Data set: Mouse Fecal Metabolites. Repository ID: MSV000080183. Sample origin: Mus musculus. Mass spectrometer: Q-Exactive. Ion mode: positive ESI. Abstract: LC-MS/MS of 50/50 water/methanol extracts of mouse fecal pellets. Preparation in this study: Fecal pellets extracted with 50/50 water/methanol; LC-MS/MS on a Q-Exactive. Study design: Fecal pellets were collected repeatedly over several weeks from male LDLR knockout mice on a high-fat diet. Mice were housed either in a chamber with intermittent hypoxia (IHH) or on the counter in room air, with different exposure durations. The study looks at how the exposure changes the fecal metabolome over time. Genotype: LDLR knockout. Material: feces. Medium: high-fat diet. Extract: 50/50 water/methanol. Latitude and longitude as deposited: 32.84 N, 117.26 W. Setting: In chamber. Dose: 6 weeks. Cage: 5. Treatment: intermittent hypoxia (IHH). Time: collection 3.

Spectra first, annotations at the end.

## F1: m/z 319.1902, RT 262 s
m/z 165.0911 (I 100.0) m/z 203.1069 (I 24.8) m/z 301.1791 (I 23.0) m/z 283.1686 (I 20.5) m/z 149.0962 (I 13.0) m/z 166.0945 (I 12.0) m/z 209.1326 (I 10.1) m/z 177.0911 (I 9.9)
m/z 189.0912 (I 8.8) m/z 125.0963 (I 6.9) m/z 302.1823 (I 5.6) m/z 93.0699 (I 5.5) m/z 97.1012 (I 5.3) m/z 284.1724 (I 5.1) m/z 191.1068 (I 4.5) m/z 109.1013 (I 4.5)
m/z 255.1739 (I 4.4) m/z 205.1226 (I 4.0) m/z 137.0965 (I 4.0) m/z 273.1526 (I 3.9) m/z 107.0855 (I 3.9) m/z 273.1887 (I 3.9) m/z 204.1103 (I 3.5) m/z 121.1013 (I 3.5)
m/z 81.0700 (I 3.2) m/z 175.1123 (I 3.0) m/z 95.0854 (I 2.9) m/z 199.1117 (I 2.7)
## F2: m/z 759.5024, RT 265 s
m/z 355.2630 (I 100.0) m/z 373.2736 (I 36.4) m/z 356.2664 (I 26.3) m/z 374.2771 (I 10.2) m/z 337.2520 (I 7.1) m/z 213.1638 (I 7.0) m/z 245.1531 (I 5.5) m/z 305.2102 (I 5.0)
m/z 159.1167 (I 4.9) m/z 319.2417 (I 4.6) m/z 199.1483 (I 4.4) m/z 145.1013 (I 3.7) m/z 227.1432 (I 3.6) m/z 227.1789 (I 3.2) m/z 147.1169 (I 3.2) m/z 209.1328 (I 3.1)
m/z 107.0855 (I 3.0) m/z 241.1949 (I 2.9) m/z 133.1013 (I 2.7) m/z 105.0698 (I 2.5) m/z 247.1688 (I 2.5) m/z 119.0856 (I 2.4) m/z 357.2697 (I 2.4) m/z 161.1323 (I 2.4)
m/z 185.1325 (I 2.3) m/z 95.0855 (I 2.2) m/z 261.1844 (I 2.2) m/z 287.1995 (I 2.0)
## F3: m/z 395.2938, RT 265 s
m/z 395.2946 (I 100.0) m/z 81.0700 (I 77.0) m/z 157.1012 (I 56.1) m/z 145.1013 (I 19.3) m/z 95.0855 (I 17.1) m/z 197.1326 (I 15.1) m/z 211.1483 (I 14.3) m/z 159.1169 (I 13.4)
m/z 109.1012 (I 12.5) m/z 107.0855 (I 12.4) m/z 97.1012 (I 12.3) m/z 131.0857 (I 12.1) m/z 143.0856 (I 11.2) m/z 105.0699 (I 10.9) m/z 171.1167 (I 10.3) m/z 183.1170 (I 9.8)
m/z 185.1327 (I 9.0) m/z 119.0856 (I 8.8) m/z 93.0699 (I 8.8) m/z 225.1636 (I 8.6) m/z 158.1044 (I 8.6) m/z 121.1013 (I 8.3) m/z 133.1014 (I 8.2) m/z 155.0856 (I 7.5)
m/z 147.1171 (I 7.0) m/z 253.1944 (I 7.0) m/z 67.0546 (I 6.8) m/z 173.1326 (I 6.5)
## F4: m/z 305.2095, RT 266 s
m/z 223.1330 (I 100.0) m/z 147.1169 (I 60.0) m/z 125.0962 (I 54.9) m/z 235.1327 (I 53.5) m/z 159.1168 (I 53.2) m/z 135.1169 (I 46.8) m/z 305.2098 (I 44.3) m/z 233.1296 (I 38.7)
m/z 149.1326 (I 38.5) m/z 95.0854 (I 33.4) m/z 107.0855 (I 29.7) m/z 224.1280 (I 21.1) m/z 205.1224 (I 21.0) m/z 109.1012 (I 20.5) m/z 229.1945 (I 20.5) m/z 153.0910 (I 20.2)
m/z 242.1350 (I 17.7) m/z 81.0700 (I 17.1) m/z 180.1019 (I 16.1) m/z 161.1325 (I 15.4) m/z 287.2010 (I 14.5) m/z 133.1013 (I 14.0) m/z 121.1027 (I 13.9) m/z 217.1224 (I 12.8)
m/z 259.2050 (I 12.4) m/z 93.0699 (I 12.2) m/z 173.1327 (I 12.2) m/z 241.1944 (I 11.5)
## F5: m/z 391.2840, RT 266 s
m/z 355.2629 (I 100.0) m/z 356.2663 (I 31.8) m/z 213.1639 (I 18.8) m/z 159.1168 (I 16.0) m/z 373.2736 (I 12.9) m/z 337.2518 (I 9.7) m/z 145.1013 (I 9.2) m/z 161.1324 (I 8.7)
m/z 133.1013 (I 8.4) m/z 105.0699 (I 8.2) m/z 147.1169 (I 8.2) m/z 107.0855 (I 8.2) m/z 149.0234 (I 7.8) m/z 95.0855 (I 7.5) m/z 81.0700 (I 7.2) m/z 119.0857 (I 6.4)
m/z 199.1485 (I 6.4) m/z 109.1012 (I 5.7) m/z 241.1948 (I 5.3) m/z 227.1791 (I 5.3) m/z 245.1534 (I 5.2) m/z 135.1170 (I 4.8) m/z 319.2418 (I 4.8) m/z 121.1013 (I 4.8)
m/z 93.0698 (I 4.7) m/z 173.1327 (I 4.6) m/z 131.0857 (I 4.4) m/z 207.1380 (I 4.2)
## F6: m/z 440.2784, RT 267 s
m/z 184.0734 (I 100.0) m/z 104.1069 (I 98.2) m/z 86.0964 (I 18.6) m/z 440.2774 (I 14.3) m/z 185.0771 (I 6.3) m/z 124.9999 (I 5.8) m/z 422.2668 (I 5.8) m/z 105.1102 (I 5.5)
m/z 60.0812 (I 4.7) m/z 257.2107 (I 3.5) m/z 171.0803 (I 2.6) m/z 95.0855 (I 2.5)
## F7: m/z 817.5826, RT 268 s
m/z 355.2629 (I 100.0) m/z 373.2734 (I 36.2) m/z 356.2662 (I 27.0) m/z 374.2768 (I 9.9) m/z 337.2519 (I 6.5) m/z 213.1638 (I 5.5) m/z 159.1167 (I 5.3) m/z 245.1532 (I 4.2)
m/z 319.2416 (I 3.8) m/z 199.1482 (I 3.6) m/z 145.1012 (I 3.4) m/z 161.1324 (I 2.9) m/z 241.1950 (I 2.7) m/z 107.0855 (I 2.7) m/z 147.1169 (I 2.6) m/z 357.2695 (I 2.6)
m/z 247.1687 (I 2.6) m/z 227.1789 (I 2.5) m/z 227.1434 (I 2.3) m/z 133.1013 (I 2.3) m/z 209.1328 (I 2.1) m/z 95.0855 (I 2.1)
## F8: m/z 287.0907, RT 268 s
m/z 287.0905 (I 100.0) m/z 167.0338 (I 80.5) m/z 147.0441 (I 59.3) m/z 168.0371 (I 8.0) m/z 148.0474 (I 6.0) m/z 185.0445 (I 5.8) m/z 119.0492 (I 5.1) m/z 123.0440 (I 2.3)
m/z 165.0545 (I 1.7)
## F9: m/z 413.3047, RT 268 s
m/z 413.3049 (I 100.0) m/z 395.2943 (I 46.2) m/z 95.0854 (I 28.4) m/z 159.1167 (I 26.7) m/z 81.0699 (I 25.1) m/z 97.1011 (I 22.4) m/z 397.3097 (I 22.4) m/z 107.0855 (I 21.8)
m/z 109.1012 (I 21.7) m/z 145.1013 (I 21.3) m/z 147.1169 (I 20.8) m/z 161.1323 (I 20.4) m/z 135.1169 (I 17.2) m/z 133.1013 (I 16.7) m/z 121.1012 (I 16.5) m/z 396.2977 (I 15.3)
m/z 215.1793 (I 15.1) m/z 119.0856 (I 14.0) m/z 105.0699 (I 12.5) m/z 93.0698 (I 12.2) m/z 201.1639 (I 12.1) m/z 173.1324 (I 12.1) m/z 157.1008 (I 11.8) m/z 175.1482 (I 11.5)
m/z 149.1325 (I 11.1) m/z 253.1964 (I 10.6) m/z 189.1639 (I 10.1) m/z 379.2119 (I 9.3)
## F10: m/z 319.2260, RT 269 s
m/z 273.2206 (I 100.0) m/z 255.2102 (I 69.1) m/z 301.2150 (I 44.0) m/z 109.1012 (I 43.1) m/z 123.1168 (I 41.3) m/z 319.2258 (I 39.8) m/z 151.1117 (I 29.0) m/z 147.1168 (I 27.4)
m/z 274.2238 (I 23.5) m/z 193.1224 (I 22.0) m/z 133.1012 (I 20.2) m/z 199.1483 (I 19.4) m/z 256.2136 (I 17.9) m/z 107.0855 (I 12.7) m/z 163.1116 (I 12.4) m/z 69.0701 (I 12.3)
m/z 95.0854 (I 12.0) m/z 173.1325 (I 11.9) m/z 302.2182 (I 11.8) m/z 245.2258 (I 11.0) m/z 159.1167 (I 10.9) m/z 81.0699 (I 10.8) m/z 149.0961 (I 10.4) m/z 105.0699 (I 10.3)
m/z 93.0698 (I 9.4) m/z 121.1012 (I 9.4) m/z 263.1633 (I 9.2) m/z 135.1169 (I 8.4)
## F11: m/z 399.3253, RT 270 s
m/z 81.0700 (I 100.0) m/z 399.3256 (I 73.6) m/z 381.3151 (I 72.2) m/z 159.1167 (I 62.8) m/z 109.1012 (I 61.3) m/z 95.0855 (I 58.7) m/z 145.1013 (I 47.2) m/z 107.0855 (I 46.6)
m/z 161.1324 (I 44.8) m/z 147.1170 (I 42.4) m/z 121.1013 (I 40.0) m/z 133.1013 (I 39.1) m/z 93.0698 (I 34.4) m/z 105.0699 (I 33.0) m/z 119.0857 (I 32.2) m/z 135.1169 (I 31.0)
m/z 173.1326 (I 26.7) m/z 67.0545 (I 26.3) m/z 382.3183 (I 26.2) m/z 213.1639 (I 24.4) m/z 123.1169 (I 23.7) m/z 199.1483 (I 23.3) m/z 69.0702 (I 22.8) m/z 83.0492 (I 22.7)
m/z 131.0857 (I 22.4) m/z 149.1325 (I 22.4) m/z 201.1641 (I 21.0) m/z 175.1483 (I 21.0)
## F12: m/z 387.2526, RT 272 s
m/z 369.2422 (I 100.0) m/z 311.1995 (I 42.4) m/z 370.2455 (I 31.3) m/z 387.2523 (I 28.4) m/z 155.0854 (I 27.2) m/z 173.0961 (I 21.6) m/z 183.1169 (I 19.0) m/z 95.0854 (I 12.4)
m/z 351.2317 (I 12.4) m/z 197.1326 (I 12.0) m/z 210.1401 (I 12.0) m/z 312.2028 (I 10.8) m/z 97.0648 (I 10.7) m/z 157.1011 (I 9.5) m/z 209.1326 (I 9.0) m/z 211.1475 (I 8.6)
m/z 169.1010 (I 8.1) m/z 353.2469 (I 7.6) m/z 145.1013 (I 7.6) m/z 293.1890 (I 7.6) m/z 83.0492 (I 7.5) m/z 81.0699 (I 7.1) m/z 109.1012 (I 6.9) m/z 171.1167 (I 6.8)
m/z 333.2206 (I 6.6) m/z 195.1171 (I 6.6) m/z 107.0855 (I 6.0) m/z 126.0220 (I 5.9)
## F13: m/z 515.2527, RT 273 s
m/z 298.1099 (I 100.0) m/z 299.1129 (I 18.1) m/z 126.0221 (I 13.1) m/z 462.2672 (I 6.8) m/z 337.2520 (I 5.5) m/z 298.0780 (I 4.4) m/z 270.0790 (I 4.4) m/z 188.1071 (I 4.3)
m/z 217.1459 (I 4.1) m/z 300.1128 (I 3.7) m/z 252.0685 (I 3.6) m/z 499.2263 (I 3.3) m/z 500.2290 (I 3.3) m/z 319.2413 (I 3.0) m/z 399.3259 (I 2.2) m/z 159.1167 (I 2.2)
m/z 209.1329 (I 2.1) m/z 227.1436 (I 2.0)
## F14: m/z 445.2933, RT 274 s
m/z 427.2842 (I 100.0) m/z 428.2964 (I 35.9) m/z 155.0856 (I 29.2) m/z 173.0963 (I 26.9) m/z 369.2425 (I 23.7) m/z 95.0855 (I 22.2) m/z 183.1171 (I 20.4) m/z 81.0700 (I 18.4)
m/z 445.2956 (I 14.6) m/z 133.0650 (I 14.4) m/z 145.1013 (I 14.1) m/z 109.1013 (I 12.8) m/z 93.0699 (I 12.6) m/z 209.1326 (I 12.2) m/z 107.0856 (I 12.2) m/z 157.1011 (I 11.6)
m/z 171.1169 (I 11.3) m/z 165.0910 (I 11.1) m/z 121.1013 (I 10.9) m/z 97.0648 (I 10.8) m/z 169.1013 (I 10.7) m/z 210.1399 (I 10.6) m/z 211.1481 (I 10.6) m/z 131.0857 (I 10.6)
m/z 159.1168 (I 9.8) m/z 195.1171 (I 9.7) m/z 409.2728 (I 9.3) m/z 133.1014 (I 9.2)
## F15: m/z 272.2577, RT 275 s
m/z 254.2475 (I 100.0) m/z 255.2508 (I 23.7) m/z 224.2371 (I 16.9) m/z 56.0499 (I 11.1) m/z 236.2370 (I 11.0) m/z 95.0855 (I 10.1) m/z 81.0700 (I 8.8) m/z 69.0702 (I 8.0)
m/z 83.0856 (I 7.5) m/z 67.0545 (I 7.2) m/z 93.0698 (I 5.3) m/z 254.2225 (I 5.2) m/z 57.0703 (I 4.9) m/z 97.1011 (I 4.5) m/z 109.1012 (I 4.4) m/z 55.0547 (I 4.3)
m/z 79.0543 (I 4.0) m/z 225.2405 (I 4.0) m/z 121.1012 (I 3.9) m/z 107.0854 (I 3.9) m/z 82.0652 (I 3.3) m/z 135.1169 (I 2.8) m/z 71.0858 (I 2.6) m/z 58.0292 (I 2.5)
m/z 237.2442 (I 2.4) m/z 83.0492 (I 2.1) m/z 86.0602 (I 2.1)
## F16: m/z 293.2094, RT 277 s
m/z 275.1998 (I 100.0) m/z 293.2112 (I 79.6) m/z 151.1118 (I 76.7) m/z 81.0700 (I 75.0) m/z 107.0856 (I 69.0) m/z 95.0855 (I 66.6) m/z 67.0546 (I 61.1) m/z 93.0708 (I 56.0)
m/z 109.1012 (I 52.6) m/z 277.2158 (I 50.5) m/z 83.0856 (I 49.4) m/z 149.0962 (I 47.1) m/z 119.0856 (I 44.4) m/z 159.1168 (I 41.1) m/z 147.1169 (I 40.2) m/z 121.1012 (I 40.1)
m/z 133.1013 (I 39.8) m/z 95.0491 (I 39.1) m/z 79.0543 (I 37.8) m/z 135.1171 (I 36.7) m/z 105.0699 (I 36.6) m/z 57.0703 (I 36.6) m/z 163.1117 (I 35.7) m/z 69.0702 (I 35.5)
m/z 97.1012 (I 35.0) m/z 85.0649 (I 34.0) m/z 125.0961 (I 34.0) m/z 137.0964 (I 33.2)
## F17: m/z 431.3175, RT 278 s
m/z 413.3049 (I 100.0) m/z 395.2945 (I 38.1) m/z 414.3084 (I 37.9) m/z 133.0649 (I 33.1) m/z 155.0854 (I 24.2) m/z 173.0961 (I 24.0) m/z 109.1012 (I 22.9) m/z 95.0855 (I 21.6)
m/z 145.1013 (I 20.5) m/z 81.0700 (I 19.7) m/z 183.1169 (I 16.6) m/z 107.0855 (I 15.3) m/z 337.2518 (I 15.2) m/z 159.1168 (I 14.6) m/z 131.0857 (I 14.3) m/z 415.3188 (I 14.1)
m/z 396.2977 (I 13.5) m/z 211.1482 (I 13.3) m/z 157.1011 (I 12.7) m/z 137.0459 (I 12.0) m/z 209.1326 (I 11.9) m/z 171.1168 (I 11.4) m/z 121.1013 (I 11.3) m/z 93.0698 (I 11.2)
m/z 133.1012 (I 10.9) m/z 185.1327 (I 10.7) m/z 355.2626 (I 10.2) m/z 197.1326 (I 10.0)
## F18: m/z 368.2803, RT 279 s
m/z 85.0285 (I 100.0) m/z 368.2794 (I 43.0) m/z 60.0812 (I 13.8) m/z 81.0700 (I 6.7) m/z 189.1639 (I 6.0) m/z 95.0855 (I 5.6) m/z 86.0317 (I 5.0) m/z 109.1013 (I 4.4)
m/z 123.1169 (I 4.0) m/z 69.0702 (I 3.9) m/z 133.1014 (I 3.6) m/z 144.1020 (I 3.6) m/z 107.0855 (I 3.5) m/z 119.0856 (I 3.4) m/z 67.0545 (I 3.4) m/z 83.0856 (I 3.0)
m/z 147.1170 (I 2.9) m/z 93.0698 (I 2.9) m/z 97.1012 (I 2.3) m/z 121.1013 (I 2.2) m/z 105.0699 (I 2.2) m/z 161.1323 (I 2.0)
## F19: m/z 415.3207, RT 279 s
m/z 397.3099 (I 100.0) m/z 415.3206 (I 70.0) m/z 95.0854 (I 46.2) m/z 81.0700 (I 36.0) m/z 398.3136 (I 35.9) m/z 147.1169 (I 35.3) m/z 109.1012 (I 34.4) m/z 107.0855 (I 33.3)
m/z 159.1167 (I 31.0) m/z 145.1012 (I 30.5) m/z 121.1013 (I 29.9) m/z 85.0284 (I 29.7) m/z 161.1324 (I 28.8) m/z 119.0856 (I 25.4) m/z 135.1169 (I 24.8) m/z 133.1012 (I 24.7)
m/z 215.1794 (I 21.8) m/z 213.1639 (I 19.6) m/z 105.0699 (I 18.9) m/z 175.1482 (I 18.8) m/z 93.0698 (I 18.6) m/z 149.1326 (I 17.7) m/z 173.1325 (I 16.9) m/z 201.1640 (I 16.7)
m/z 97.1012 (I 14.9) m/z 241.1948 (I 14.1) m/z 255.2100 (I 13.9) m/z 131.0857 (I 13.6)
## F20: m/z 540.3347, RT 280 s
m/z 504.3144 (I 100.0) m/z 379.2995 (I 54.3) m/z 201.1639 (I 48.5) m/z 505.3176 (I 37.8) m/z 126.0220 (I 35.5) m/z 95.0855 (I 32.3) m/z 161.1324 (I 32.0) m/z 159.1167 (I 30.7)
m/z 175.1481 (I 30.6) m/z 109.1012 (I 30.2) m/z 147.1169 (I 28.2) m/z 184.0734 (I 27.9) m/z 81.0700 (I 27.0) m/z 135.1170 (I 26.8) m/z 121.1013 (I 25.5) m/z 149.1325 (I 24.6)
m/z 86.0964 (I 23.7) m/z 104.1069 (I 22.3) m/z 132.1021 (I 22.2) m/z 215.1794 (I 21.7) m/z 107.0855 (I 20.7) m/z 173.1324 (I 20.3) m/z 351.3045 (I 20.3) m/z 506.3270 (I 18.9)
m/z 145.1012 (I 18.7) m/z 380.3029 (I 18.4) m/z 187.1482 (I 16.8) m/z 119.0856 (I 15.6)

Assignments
F1 (319.1902): Composition C19H27O4+; not identified further.
Peak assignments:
- 301.1791: C19H25O3+ (H2O lost)
- 283.1686: C19H23O2+ (2 H2O lost)
- 255.1739: C18H23O+ (CH2O2 + H2O lost)
- 209.1326: C16H17+ (C3H10O4 lost)
- 205.1226: C13H17O2+ (C6H10O2 lost)
- 203.1069: C13H15O2+ (C6H12O2 lost)
- 191.1068: C12H15O2+ (C7H12O2 lost)
- 189.0912: C12H13O2+ (C7H14O2 lost)
- 177.0911: C11H13O2+ (C8H14O2 lost)
- 165.0911: C10H13O2+ (C9H14O2 lost)
- 149.0962: C10H13O+ (C9H14O3 lost)
- 137.0965: C9H13O+ (C10H14O3 lost)
- 125.0963: C8H13O+ (C11H14O3 lost)
- 109.1013: C8H13+
- 97.1012: C7H13+
- 93.0699: C7H9+
F2 (759.5024): No annotation.
F3 (395.2938): Composition C27H39O2+; not identified further. Class: Steroids and steroid derivatives. Possibly an in-source product of F9.
Peak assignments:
- 395.2946: C27H39O2+ precursor
- 253.1944: C19H25+ (C8H14O2 lost)
- 225.1636: C17H21+ (C10H18O2 lost)
- 211.1483: C16H19+ (C11H20O2 lost)
- 197.1326: C15H17+ (C12H22O2 lost)
- 185.1327: C14H17+
- 183.1170: C14H15+
- 173.1326: C13H17+
- 171.1167: C13H15+
- 159.1169: C12H15+
- 157.1012: C12H13+
- 155.0856: C12H11+
- 147.1171: C11H15+
- 145.1013: C11H13+
- 143.0856: C11H11+
- 133.1014: C10H13+
- 131.0857: C10H11+
- 121.1013: C9H13+
- 119.0856: C9H11+
- 109.1012: C8H13+
- 107.0855: C8H11+
- 105.0699: C8H9+
- 97.1012: C7H13+
- 95.0855: C7H11+
- 93.0699: C7H9+
- 81.0700: C6H9+
- 67.0546: C5H7+
F4 (305.2095): Composition C19H29O3+; not identified further.
Peak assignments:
- 305.2098: C19H29O3+ precursor
- 287.2010: C19H27O2+ (H2O lost)
- 259.2050: C18H27O+ (CH2O2 lost)
- 241.1944: C18H25+ (CH2O2 + H2O lost)
- 235.1327: C14H19O3+ (C5H10 lost)
- 229.1945: C17H25+ (C2H4O3 lost)
- 223.1330: C13H19O3+ (C6H10 lost)
- 217.1224: C14H17O2+ (C5H12O lost)
- 205.1224: C13H17O2+ (C6H12O lost)
- 173.1327: C13H17+ (C6H12O3 lost)
- 161.1325: C12H17+ (C7H12O3 lost)
- 159.1168: C12H15+ (C7H14O3 lost)
- 153.0910: C9H13O2+ (C10H16O lost)
- 149.1326: C11H17+ (C8H12O3 lost)
- 147.1169: C11H15+ (C8H14O3 lost)
- 135.1169: C10H15+ (C9H14O3 lost)
- 133.1013: C10H13+ (C9H16O3 lost)
- 125.0962: C8H13O+ (C11H16O2 lost)
- 109.1012: C8H13+ (C11H16O3 lost)
- 107.0855: C8H11+ (C11H18O3 lost)
- 95.0854: C7H11+
- 93.0699: C7H9+
- 81.0700: C6H9+
F5 (391.2840): cholic acid, C24H40O5, [M+H-H2O]+, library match (level 2). SMILES OC(=O)CCC(C)C1CCC2C3C(O)CC4CC(O)CCC4(C)C3CC(O)C12C The spectrum does not separate it from 1beta,3alpha,7alpha-Trihydroxy-5beta-cholan-24-oic Acid (CC(CCC(=O)O)C1CCC2C3C(O)CC4CC(O)CC(O)C4(C)C3CCC12C).
Peak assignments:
- 373.2736: C24H37O3+ (H2O lost)
- 355.2629: C24H35O2+ (2 H2O lost)
- 337.2518: C24H33O+ (3 H2O lost)
- 319.2418: C24H31+ (H8O4 lost)
- 245.1534: C16H21O2+ (C8H18O2 lost)
- 241.1948: C18H25+ (C6H14O4 lost)
- 227.1791: C17H23+ (C7H16O4 lost)
- 213.1639: C16H21+ (C8H18O4 lost)
- 207.1380: C13H19O2+ (C11H20O2 lost)
- 199.1485: C15H19+ (C9H20O4 lost)
- 173.1327: C13H17+
- 161.1324: C12H17+
- 159.1168: C12H15+
- 147.1169: C11H15+
- 145.1013: C11H13+
- 135.1170: C10H15+
- 133.1013: C10H13+
- 131.0857: C10H11+
- 121.1013: C9H13+
- 119.0857: C9H11+
- 109.1012: C8H13+
- 107.0855: C8H11+
- 105.0699: C8H9+
F6 (440.2784): lysophosphatidylcholine; LPC 12:0; C20H42NO7P; [M+H]+. The spectrum gives chain length, not branching or attachment site.
Peak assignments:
- 440.2774: C20H43NO7P+ precursor
- 422.2668: C20H41NO6P+ (H2O lost)
- 184.0734: C5H15NO4P+
- 124.9999: C2H6O4P+
- 104.1069: C5H14NO+
- 86.0964: C5H12N+
- 60.0812: C3H10N+
F7 (817.5826): Composition C48H81O10+; not identified further. Class: Steroids and steroid derivatives.
Possible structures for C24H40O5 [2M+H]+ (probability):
- 30% cholic acid, CC(CCC(=O)O)C1CCC2C3C(O)CC4CC(O)CCC4(C)C3CC(O)C12C
- 70% not listed
Peak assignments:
- 373.2734: C24H37O3+
- 355.2629: C24H35O2+
- 337.2519: C24H33O+
- 245.1532: C16H21O2+
- 213.1638: C16H21+
- 159.1167: C12H15+
F8 (287.0907): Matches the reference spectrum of Sakuranetin. Formula C16H14O5, ion [M+H]+, structure c1c(OC)cc2c(c1O)C(=O)CC(c1ccc(O)cc1)O2. No standard was run, so an isomer is possible.
Peak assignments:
- 287.0905: C16H15O5+ precursor
- 167.0338: C8H7O4+ (C8H8O lost)
- 165.0545: C9H9O3+ (C7H6O2 lost)
- 147.0441: C9H7O2+ (C7H8O3 lost)
- 123.0440: C7H7O2+ (C9H8O3 lost)
- 119.0492: C8H7O+ (C8H8O4 lost)
F9 (413.3047): Composition C27H41O3+; not identified further. Class: Steroids and steroid derivatives.
Peak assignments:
- 413.3049: C27H41O3+ precursor
- 395.2943: C27H39O2+ (H2O lost)
- 253.1964: C19H25+ (C8H16O3 lost)
- 215.1793: C16H23+ (C11H18O3 lost)
- 201.1639: C15H21+
- 189.1639: C14H21+
- 175.1482: C13H19+
- 173.1324: C13H17+
- 161.1323: C12H17+
- 159.1167: C12H15+
- 157.1008: C12H13+
- 149.1325: C11H17+
- 147.1169: C11H15+
- 145.1013: C11H13+
- 135.1169: C10H15+
- 133.1013: C10H13+
- 121.1012: C9H13+
- 119.0856: C9H11+
- 109.1012: C8H13+
- 107.0855: C8H11+
- 105.0699: C8H9+
- 97.1011: C7H13+
- 95.0854: C7H11+
- 93.0698: C7H9+
- 81.0699: C6H9+
F10 (319.2260): Composition C20H31O3+; not identified further. Class: Prenol lipids.
Peak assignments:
- 319.2258: C20H31O3+ precursor
- 301.2150: C20H29O2+ (H2O lost)
- 273.2206: C19H29O+ (CH2O2 lost)
- 263.1633: C16H23O3+ (C4H8 lost)
- 255.2102: C19H27+ (CH2O2 + H2O lost)
- 245.2258: C18H29+ (C2H2O3 lost)
- 199.1483: C15H19+ (C5H12O3 lost)
- 193.1224: C12H17O2+ (C8H14O lost)
- 173.1325: C13H17+ (C7H14O3 lost)
- 163.1116: C11H15O+ (C9H16O2 lost)
- 159.1167: C12H15+ (C8H16O3 lost)
- 151.1117: C10H15O+ (C10H16O2 lost)
- 149.0961: C10H13O+ (C10H18O2 lost)
- 147.1168: C11H15+ (C9H16O3 lost)
- 135.1169: C10H15+ (C10H16O3 lost)
- 133.1012: C10H13+ (C10H18O3 lost)
- 123.1168: C9H15+ (C11H16O3 lost)
- 121.1012: C9H13+ (C11H18O3 lost)
- 109.1012: C8H13+
- 107.0855: C8H11+
- 105.0699: C8H9+
- 95.0854: C7H11+
- 93.0698: C7H9+
- 81.0699: C6H9+
- 69.0701: C5H9+
F11 (399.3253): Composition C27H43O2+; not identified further. Class: Steroids and steroid derivatives.
Peak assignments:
- 399.3256: C27H43O2+ precursor
- 381.3151: C27H41O+ (H2O lost)
- 213.1639: C16H21+ (C11H22O2 lost)
- 201.1641: C15H21+ (C12H22O2 lost)
- 199.1483: C15H19+
- 175.1483: C13H19+
- 173.1326: C13H17+
- 161.1324: C12H17+
- 159.1167: C12H15+
- 149.1325: C11H17+
- 147.1170: C11H15+
- 145.1013: C11H13+
- 135.1169: C10H15+
- 133.1013: C10H13+
- 131.0857: C10H11+
- 123.1169: C9H15+
- 121.1013: C9H13+
- 119.0857: C9H11+
- 109.1012: C8H13+
- 107.0855: C8H11+
- 105.0699: C8H9+
- 95.0855: C7H11+
- 93.0698: C7H9+
- 83.0492: C5H7O+
- 81.0700: C6H9+
- 69.0702: C5H9+
- 67.0545: C5H7+
F12 (387.2526): Composition C24H35O4+; not identified further. Class: Steroids and steroid derivatives.
Possible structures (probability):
- 30% 12alpha-hydroxy-3-oxochola-4,6-dien-24-oate, CC(CCC(=O)O)C1CCC2C3C=CC4=CC(=O)CCC4(C)C3CC(O)C12C as [M+H]+
- 5% 7alpha,12alpha-dihydroxy-3-oxochol-4-en-24-oate, CC(CCC(=O)O)C1CCC2C3C(O)CC4=CC(=O)CCC4(C)C3CC(O)C12C as [M+H-H2O]+
- 65% not listed
Peak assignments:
- 387.2523: C24H35O4+ precursor
- 369.2422: C24H33O3+ (H2O lost)
- 351.2317: C24H31O2+ (2 H2O lost)
- 333.2206: C24H29O+ (3 H2O lost)
- 311.1995: C21H27O2+ (C3H8O2 lost)
- 293.1890: C21H25O+ (C3H10O3 lost)
- 211.1475: C16H19+ (C8H16O4 lost)
- 210.1401: C16H18+•
- 209.1326: C16H17+ (C8H18O4 lost)
- 197.1326: C15H17+ (C9H18O4 lost)
- 195.1171: C15H15+ (C9H20O4 lost)
- 183.1169: C14H15+
- 173.0961: C12H13O+
- 171.1167: C13H15+
- 169.1010: C13H13+
- 157.1011: C12H13+
- 155.0854: C12H11+
- 145.1013: C11H13+
- 109.1012: C8H13+
- 107.0855: C8H11+
- 97.0648: C6H9O+
- 95.0854: C7H11+
- 83.0492: C5H7O+
- 81.0699: C6H9+
F13 (515.2527): Unassigned.
F14 (445.2933): Composition C27H41O5+; not identified further.
Peak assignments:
- 445.2956: C27H41O5+ precursor
- 427.2842: C27H39O4+ (H2O lost)
- 409.2728: C27H37O3+ (2 H2O lost)
- 369.2425: C24H33O3+ (C3H8O2 lost)
- 211.1481: C16H19+
- 210.1399: C16H18+•
- 209.1326: C16H17+
- 195.1171: C15H15+
- 183.1171: C14H15+
- 173.0963: C12H13O+
- 171.1169: C13H15+
- 169.1013: C13H13+
- 165.0910: C10H13O2+
- 159.1168: C12H15+
- 157.1011: C12H13+
- 155.0856: C12H11+
- 145.1013: C11H13+
- 133.1014: C10H13+
- 133.0650: C9H9O+
- 131.0857: C10H11+
- 121.1013: C9H13+
- 109.1013: C8H13+
- 107.0856: C8H11+
- 97.0648: C6H9O+
- 95.0855: C7H11+
- 93.0699: C7H9+
- 81.0700: C6H9+
F15 (272.2577): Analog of SPB 17:1;O2; mass difference -14.0157, -CH2. (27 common, 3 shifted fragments) Formula C16H33NO2, [M+H]+. Reads as one CH2 fewer (demethylated form or lower homolog). Treat the relationship as a lead only.
Peak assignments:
- 254.2475: C16H32NO+ (H2O lost)
- 236.2370: C16H30N+ (2 H2O lost)
- 224.2371: C15H30N+ (CH4O2 lost)
- 135.1169: C10H15+ (C6H19NO2 lost)
- 121.1012: C9H13+ (C7H21NO2 lost)
- 109.1012: C8H13+ (C8H21NO2 lost)
- 107.0854: C8H11+ (C8H23NO2 lost)
- 97.1011: C7H13+ (C9H21NO2 lost)
- 95.0855: C7H11+ (C9H23NO2 lost)
- 93.0698: C7H9+ (C9H25NO2 lost)
- 86.0602: C4H8NO+ (C12H26O lost)
- 83.0856: C6H11+ (C10H23NO2 lost)
- 83.0492: C5H7O+ (C11H27NO lost)
- 82.0652: C5H8N+ (C11H26O2 lost)
- 81.0700: C6H9+ (C10H25NO2 lost)
- 79.0543: C6H7+ (C10H27NO2 lost)
- 71.0858: C5H11+
- 69.0702: C5H9+
- 67.0545: C5H7+
- 58.0292: C2H4NO+
- 57.0703: C4H9+
- 56.0499: C3H6N+
- 55.0547: C4H7+
F16 (293.2094): Composition C18H29O3+; not identified further. Class: Fatty Acyls.
Peak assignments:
- 293.2112: C18H29O3+ precursor
- 275.1998: C18H27O2+ (H2O lost)
- 163.1117: C11H15O+ (C7H14O2 lost)
- 159.1168: C12H15+ (C6H14O3 lost)
- 151.1118: C10H15O+ (C8H14O2 lost)
- 149.0962: C10H13O+ (C8H16O2 lost)
- 147.1169: C11H15+ (C7H14O3 lost)
- 137.0964: C9H13O+ (C9H16O2 lost)
- 135.1171: C10H15+ (C8H14O3 lost)
- 133.1013: C10H13+ (C8H16O3 lost)
- 125.0961: C8H13O+ (C10H16O2 lost)
- 121.1012: C9H13+ (C9H16O3 lost)
- 119.0856: C9H11+ (C9H18O3 lost)
- 109.1012: C8H13+ (C10H16O3 lost)
- 107.0856: C8H11+ (C10H18O3 lost)
- 105.0699: C8H9+ (C10H20O3 lost)
- 97.1012: C7H13+ (C11H16O3 lost)
- 95.0855: C7H11+ (C11H18O3 lost)
- 95.0491: C6H7O+ (C12H22O2 lost)
- 93.0708: C7H9+
- 85.0649: C5H9O+
- 83.0856: C6H11+
- 81.0700: C6H9+
- 79.0543: C6H7+
- 69.0702: C5H9+
- 67.0546: C5H7+
- 57.0703: C4H9+
F17 (431.3175): Composition C27H43O4+; not identified further.
Peak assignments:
- 413.3049: C27H41O3+ (H2O lost)
- 395.2945: C27H39O2+ (2 H2O lost)
- 355.2626: C24H35O2+ (C3H8O2 lost)
- 337.2518: C24H33O+ (C3H10O3 lost)
- 211.1482: C16H19+
- 209.1326: C16H17+
- 197.1326: C15H17+
- 185.1327: C14H17+
- 183.1169: C14H15+
- 173.0961: C12H13O+
- 171.1168: C13H15+
- 159.1168: C12H15+
- 157.1011: C12H13+
- 155.0854: C12H11+
- 145.1013: C11H13+
- 133.1012: C10H13+
- 133.0649: C9H9O+
- 131.0857: C10H11+
- 121.1013: C9H13+
- 109.1012: C8H13+
- 107.0855: C8H11+
- 95.0855: C7H11+
- 93.0698: C7H9+
- 81.0700: C6H9+
F18 (368.2803): Composition C21H38NO4+; not identified further. Class: Fatty Acyls.
Peak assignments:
- 368.2794: C21H38NO4+ precursor
- 189.1639: C14H21+ (C7H17NO4 lost)
- 123.1169: C9H15+
- 109.1013: C8H13+
- 95.0855: C7H11+
- 85.0285: C4H5O2+
- 81.0700: C6H9+
- 60.0812: C3H10N+
F19 (415.3207): Composition C27H43O3+; not identified further.
Peak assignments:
- 415.3206: C27H43O3+ precursor
- 397.3099: C27H41O2+ (H2O lost)
- 255.2100: C19H27+ (C8H16O3 lost)
- 241.1948: C18H25+ (C9H18O3 lost)
- 215.1794: C16H23+
- 213.1639: C16H21+
- 201.1640: C15H21+
- 175.1482: C13H19+
- 173.1325: C13H17+
- 161.1324: C12H17+
- 159.1167: C12H15+
- 149.1326: C11H17+
- 147.1169: C11H15+
- 145.1012: C11H13+
- 135.1169: C10H15+
- 133.1012: C10H13+
- 131.0857: C10H11+
- 121.1013: C9H13+
- 119.0856: C9H11+
- 109.1012: C8H13+
- 107.0855: C8H11+
- 105.0699: C8H9+
- 97.1012: C7H13+
- 95.0854: C7H11+
- 93.0698: C7H9+
- 85.0284: C4H5O2+
- 81.0700: C6H9+
F20 (540.3347): Composition C29H50NO6S+; not identified further. Class: Steroids and steroid derivatives.
Peak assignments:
- 504.3144: C29H46NO4S+ (2 H2O lost)
- 379.2995: C27H39O+ (C2H11NO5S lost)
- 351.3045: C26H39+ (C3H11NO6S lost)
- 215.1794: C16H23+
- 201.1639: C15H21+
- 187.1482: C14H19+
- 184.0734: C9H12O4+•
- 175.1481: C13H19+
- 173.1324: C13H17+
- 161.1324: C12H17+
- 159.1167: C12H15+
- 149.1325: C11H17+
- 147.1169: C11H15+
- 145.1012: C11H13+
- 135.1170: C10H15+
- 132.1021: C6H14NO2+
- 126.0220: C2H8NO3S+
- 121.1013: C9H13+
- 119.0856: C9H11+
- 109.1012: C8H13+
- 107.0855: C8H11+
- 104.1069: C5H14NO+
- 95.0855: C7H11+
- 86.0964: C5H12N+
- 81.0700: C6H9+
